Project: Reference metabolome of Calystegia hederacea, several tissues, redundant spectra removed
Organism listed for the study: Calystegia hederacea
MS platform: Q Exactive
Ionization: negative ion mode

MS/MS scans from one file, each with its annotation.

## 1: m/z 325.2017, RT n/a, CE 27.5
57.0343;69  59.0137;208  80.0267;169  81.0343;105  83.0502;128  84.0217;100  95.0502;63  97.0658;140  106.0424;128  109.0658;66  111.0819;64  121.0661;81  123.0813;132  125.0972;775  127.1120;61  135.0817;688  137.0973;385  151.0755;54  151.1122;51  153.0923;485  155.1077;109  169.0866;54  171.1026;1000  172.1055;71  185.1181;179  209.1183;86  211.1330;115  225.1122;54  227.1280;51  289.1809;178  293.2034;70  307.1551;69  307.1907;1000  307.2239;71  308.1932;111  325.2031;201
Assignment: Ion formula C18H29O5-; adduct and structure open.
Peaks:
  m/z 325.2031 precursor
  m/z 289.1809 C18H25O3- loss of 2 H2O
  m/z 209.1183 C12H17O3-
  m/z 185.1181 C10H17O3-
  m/z 171.1026 C9H15O3-
  m/z 169.0866 C9H13O3-
  m/z 155.1077 C9H15O2-
  m/z 153.0923 C9H13O2-
  m/z 137.0973 C9H13O-
  m/z 135.0817 C9H11O-
  m/z 125.0972 C8H13O-
  m/z 123.0813 C8H11O-
  m/z 121.0661 C8H9O-
  m/z 111.0819 C7H11O-
  m/z 109.0658 C7H9O-
  m/z 106.0424 C7H6O-•
  m/z 97.0658 C6H9O-
  m/z 95.0502 C6H7O-
  m/z 83.0502 C5H7O-
  m/z 81.0343 C5H5O-
  m/z 80.0267 C5H4O-•
  m/z 59.0137 C2H3O2-
  m/z 57.0343 C3H5O-

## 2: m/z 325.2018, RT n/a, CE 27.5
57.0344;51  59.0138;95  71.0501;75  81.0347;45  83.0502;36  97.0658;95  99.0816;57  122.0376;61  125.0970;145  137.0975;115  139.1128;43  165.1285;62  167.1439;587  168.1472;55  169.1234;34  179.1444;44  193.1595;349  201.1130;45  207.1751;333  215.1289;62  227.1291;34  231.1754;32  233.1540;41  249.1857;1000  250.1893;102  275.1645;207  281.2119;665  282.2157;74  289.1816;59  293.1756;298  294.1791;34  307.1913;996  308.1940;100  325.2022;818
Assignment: Ion C18H29O5-, likely [M-H]- of C18H30O5; structure open.
Candidates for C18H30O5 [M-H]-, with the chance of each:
  COC(=O)CCCCCCCCCCC1(O)OC(=O)C(C)=C1C 0.26
  11-(2-methoxy-3,4-dimethyl-5-oxofuran-2-yl)undecanoic acid, COC1(CCCCCCCCCCC(=O)O)OC(=O)C(C)=C1C 0.08
  none of these 0.66
Peaks:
  m/z 325.2022 precursor
  m/z 307.1913 C18H27O4- loss of H2O
  m/z 293.1756 C17H25O4- loss of CH4O
  m/z 289.1816 C18H25O3- loss of 2 H2O
  m/z 249.1857 C16H25O2- loss of C2H4O3
  m/z 215.1289 C11H19O4-
  m/z 207.1751 C14H23O-
  m/z 201.1130 C10H17O4-
  m/z 193.1595 C13H21O-
  m/z 179.1444 C12H19O-
  m/z 167.1439 C11H19O-
  m/z 165.1285 C11H17O-
  m/z 139.1128 C9H15O-
  m/z 137.0975 C9H13O-
  m/z 125.0970 C8H13O-
  m/z 99.0816 C6H11O-
  m/z 97.0658 C6H9O-
  m/z 81.0347 C5H5O-
  m/z 71.0501 C4H7O-
  m/z 59.0138 C2H3O2-
  m/z 57.0344 C3H5O-

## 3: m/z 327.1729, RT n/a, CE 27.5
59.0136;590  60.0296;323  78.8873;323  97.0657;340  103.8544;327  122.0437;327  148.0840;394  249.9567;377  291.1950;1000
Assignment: No confident match or formula.

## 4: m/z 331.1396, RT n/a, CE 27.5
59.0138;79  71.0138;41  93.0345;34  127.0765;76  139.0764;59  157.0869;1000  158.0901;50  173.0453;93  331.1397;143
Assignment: Ion C15H23O8-, likely [M-H]- of C15H24O8; structure open. Likely class: Organooxygen compounds.
Peaks:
  m/z 331.1397 precursor
  m/z 173.0453 C7H9O5-
  m/z 157.0869 C8H13O3-
  m/z 139.0764 C8H11O2-
  m/z 127.0765 C7H11O2-
  m/z 71.0138 C3H3O2-
  m/z 59.0138 C2H3O2-

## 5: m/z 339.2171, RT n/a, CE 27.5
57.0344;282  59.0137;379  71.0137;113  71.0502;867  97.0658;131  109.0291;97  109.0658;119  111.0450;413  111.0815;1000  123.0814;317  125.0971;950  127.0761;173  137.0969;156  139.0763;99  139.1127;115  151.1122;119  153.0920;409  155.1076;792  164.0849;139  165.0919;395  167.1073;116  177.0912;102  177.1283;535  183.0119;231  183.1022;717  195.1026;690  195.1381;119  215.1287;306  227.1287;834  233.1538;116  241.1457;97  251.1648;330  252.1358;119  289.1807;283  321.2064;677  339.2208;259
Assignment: Ion C19H31O5-, likely [M-H]- of C19H32O5; structure open.
Peaks:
  m/z 339.2208 precursor
  m/z 289.1807 C18H25O3- loss of CH6O2
  m/z 241.1457 C13H21O4- loss of C6H10O
  m/z 227.1287 C12H19O4-
  m/z 215.1287 C11H19O4-
  m/z 195.1026 C11H15O3-
  m/z 183.1022 C10H15O3-
  m/z 177.1283 C12H17O-
  m/z 167.1073 C10H15O2-
  m/z 165.0919 C10H13O2-
  m/z 164.0849 C10H12O2-•
  m/z 155.1076 C9H15O2-
  m/z 153.0920 C9H13O2-
  m/z 151.1122 C10H15O-
  m/z 139.1127 C9H15O-
  m/z 139.0763 C8H11O2-
  m/z 137.0969 C9H13O-
  m/z 127.0761 C7H11O2-
  m/z 125.0971 C8H13O-
  m/z 123.0814 C8H11O-
  m/z 111.0815 C7H11O-
  m/z 111.0450 C6H7O2-
  m/z 109.0658 C7H9O-
  m/z 109.0291 C6H5O2-
  m/z 97.0658 C6H9O-
  m/z 71.0502 C4H7O-
  m/z 71.0137 C3H3O2-
  m/z 59.0137 C2H3O2-
  m/z 57.0344 C3H5O-

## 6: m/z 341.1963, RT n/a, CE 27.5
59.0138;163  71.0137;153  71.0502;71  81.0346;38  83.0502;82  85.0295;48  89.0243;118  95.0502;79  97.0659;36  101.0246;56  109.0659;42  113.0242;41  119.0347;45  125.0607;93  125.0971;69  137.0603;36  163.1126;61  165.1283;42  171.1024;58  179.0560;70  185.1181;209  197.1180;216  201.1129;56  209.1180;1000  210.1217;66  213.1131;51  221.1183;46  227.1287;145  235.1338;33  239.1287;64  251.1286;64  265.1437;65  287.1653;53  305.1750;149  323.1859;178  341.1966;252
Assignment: Ion C18H29O6-, likely [M-H]- of C18H30O6; structure open.
Peaks:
  m/z 341.1966 precursor
  m/z 287.1653 C18H23O3- loss of 3 H2O
  m/z 251.1286 C14H19O4- loss of C4H10O2
  m/z 239.1287 C13H19O4-
  m/z 227.1287 C12H19O4-
  m/z 221.1183 C13H17O3-
  m/z 213.1131 C11H17O4-
  m/z 209.1180 C12H17O3-
  m/z 201.1129 C10H17O4-
  m/z 197.1180 C11H17O3-
  m/z 185.1181 C10H17O3-
  m/z 179.0560 C6H11O6-
  m/z 171.1024 C9H15O3-
  m/z 165.1283 C11H17O-
  m/z 163.1126 C11H15O-
  m/z 125.0971 C8H13O-
  m/z 125.0607 C7H9O2-
  m/z 119.0347 C4H7O4-
  m/z 113.0242 C5H5O3-
  m/z 109.0659 C7H9O-
  m/z 101.0246 C4H5O3-
  m/z 95.0502 C6H7O-
  m/z 89.0243 C3H5O3-
  m/z 85.0295 C4H5O2-
  m/z 83.0502 C5H7O-
  m/z 71.0502 C4H7O-
  m/z 71.0137 C3H3O2-
  m/z 59.0138 C2H3O2-

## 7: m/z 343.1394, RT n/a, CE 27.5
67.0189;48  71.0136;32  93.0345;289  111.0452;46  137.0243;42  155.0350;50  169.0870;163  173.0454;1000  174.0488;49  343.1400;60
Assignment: Ion C16H23O8-, likely [M-H]- of C16H24O8; structure open.
Peaks:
  m/z 343.1400 precursor
  m/z 173.0454 C7H9O5-
  m/z 169.0870 C9H13O3-
  m/z 155.0350 C7H7O4-
  m/z 137.0243 C7H5O3-
  m/z 111.0452 C6H7O2-
  m/z 93.0345 C6H5O-
  m/z 67.0189 C4H3O-

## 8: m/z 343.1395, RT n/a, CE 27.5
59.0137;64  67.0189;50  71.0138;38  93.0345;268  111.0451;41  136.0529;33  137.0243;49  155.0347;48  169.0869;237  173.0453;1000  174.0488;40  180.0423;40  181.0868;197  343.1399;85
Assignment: Ion formula C16H23O8-; adduct and structure open.
Peaks:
  m/z 343.1399 precursor
  m/z 181.0868 C10H13O3-
  m/z 173.0453 C7H9O5-
  m/z 169.0869 C9H13O3-
  m/z 155.0347 C7H7O4-
  m/z 137.0243 C7H5O3-
  m/z 111.0451 C6H7O2-
  m/z 93.0345 C6H5O-
  m/z 67.0189 C4H3O-
  m/z 59.0137 C2H3O2-

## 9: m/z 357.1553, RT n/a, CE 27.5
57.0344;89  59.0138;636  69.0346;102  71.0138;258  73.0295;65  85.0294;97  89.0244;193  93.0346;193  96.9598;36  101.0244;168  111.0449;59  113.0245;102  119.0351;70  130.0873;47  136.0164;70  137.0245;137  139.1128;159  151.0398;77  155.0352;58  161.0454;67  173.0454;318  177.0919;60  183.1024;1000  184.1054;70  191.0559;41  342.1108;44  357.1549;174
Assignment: Ion formula C17H25O8-; adduct and structure open.
Peaks:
  m/z 357.1549 precursor
  m/z 191.0559 C7H11O6-
  m/z 183.1024 C10H15O3-
  m/z 177.0919 C11H13O2-
  m/z 173.0454 C7H9O5-
  m/z 161.0454 C6H9O5-
  m/z 155.0352 C7H7O4-
  m/z 151.0398 C8H7O3-
  m/z 139.1128 C9H15O-
  m/z 137.0245 C7H5O3-
  m/z 119.0351 C4H7O4-
  m/z 113.0245 C5H5O3-
  m/z 111.0449 C6H7O2-
  m/z 101.0244 C4H5O3-
  m/z 93.0346 C6H5O-
  m/z 89.0244 C3H5O3-
  m/z 85.0294 C4H5O2-
  m/z 73.0295 C3H5O2-
  m/z 71.0138 C3H3O2-
  m/z 69.0346 C4H5O-
  m/z 59.0138 C2H3O2-
  m/z 57.0344 C3H5O-

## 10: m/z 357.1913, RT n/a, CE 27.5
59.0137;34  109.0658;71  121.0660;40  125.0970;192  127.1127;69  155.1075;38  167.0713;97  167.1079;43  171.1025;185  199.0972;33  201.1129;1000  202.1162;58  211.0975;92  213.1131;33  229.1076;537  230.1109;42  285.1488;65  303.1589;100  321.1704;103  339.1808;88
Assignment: Ion C18H29O7-, likely [M-H]- of C18H30O7; structure open.
Peaks:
  m/z 211.0975 C11H15O4-
  m/z 201.1129 C10H17O4-
  m/z 171.1025 C9H15O3-
  m/z 167.1079 C10H15O2-
  m/z 167.0713 C9H11O3-
  m/z 127.1127 C8H15O-
  m/z 125.0970 C8H13O-
  m/z 121.0660 C8H9O-
  m/z 109.0658 C7H9O-

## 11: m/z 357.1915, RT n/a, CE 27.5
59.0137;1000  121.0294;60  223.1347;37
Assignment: Ion formula C18H29O7-; adduct and structure open.
Peaks:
  m/z 121.0294 C7H5O2-
  m/z 59.0137 C2H3O2-

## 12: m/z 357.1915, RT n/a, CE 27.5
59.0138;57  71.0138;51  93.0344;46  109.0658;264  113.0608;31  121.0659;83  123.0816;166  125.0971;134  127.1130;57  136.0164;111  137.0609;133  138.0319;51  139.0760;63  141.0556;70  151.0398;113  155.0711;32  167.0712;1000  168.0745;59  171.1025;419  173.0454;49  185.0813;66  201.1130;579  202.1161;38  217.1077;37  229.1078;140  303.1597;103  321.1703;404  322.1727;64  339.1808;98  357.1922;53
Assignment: Ion C18H29O7-, likely [M-H]- of C18H30O7; structure open.
Peaks:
  m/z 357.1922 precursor
  m/z 229.1078 C11H17O5-
  m/z 201.1130 C10H17O4-
  m/z 173.0454 C7H9O5-
  m/z 171.1025 C9H15O3-
  m/z 167.0712 C9H11O3-
  m/z 151.0398 C8H7O3-
  m/z 141.0556 C7H9O3-
  m/z 139.0760 C8H11O2-
  m/z 137.0609 C8H9O2-
  m/z 136.0164 C7H4O3-•
  m/z 127.1130 C8H15O-
  m/z 125.0971 C8H13O-
  m/z 123.0816 C8H11O-
  m/z 121.0659 C8H9O-
  m/z 109.0658 C7H9O-
  m/z 93.0344 C6H5O-
  m/z 71.0138 C3H3O2-
  m/z 59.0138 C2H3O2-

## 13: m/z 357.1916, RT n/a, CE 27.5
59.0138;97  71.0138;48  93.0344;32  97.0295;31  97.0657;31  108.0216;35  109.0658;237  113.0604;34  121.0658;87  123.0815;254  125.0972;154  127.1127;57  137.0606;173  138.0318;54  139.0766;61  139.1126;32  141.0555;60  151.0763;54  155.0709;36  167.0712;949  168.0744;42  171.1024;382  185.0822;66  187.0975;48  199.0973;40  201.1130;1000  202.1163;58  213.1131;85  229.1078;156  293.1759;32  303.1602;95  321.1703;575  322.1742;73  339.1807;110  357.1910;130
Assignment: Ion C18H29O7-, likely [M-H]- of C18H30O7; structure open. Likely class: Fatty Acyls.
Peaks:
  m/z 357.1910 precursor
  m/z 303.1602 C18H23O4- loss of 3 H2O
  m/z 229.1078 C11H17O5-
  m/z 213.1131 C11H17O4-
  m/z 201.1130 C10H17O4-
  m/z 199.0973 C10H15O4-
  m/z 187.0975 C9H15O4-
  m/z 185.0822 C9H13O4-
  m/z 171.1024 C9H15O3-
  m/z 167.0712 C9H11O3-
  m/z 151.0763 C9H11O2-
  m/z 141.0555 C7H9O3-
  m/z 139.0766 C8H11O2-
  m/z 137.0606 C8H9O2-
  m/z 127.1127 C8H15O-
  m/z 125.0972 C8H13O-
  m/z 123.0815 C8H11O-
  m/z 121.0658 C8H9O-
  m/z 109.0658 C7H9O-
  m/z 71.0138 C3H3O2-
  m/z 59.0138 C2H3O2-

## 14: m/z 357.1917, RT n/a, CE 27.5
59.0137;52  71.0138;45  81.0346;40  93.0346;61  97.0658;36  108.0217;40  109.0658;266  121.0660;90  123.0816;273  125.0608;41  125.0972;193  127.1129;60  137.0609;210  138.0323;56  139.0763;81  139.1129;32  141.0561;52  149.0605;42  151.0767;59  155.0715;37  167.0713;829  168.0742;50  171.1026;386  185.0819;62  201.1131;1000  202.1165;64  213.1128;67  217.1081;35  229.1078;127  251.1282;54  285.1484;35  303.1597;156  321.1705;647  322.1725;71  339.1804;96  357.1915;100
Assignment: Ion C18H29O7-, likely [M-H]- of C18H30O7; structure open.
Peaks:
  m/z 357.1915 precursor
  m/z 321.1705 C18H25O5- loss of 2 H2O
  m/z 229.1078 C11H17O5-
  m/z 213.1128 C11H17O4-
  m/z 201.1131 C10H17O4-
  m/z 185.0819 C9H13O4-
  m/z 171.1026 C9H15O3-
  m/z 167.0713 C9H11O3-
  m/z 151.0767 C9H11O2-
  m/z 149.0605 C9H9O2-
  m/z 141.0561 C7H9O3-
  m/z 139.0763 C8H11O2-
  m/z 137.0609 C8H9O2-
  m/z 127.1129 C8H15O-
  m/z 125.0972 C8H13O-
  m/z 125.0608 C7H9O2-
  m/z 123.0816 C8H11O-
  m/z 121.0660 C8H9O-
  m/z 109.0658 C7H9O-
  m/z 93.0346 C6H5O-
  m/z 81.0346 C5H5O-
  m/z 71.0138 C3H3O2-
  m/z 59.0137 C2H3O2-

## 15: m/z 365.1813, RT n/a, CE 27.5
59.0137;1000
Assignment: Ion formula C16H29O9-; adduct and structure open.
Peaks:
  m/z 59.0137 C2H3O2-

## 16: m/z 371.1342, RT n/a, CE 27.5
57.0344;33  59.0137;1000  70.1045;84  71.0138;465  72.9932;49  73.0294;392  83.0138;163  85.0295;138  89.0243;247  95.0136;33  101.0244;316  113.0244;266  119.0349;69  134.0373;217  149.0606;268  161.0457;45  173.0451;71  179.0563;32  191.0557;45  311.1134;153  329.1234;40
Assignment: Ion formula C17H23O9-; adduct and structure open.
Peaks:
  m/z 311.1134 C15H19O7- loss of C2H4O2
  m/z 191.0557 C7H11O6-
  m/z 173.0451 C7H9O5-
  m/z 161.0457 C6H9O5-
  m/z 149.0606 C9H9O2-
  m/z 134.0373 C8H6O2-•
  m/z 119.0349 C4H7O4-
  m/z 113.0244 C5H5O3-
  m/z 101.0244 C4H5O3-
  m/z 89.0243 C3H5O3-
  m/z 85.0295 C4H5O2-
  m/z 83.0138 C4H3O2-
  m/z 73.0294 C3H5O2-
  m/z 72.9932 C2HO3-
  m/z 71.0138 C3H3O2-
  m/z 59.0137 C2H3O2-

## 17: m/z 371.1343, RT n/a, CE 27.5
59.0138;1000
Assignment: Ion formula C17H23O9-; adduct and structure open.
Peaks:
  m/z 59.0138 C2H3O2-

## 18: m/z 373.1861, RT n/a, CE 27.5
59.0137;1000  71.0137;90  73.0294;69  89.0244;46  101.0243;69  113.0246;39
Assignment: Ion C18H29O8-, likely [M-H]- of C18H30O8; structure open.
Peaks:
  m/z 101.0243 C4H5O3-
  m/z 89.0244 C3H5O3-
  m/z 73.0294 C3H5O2-
  m/z 71.0137 C3H3O2-
  m/z 59.0137 C2H3O2-
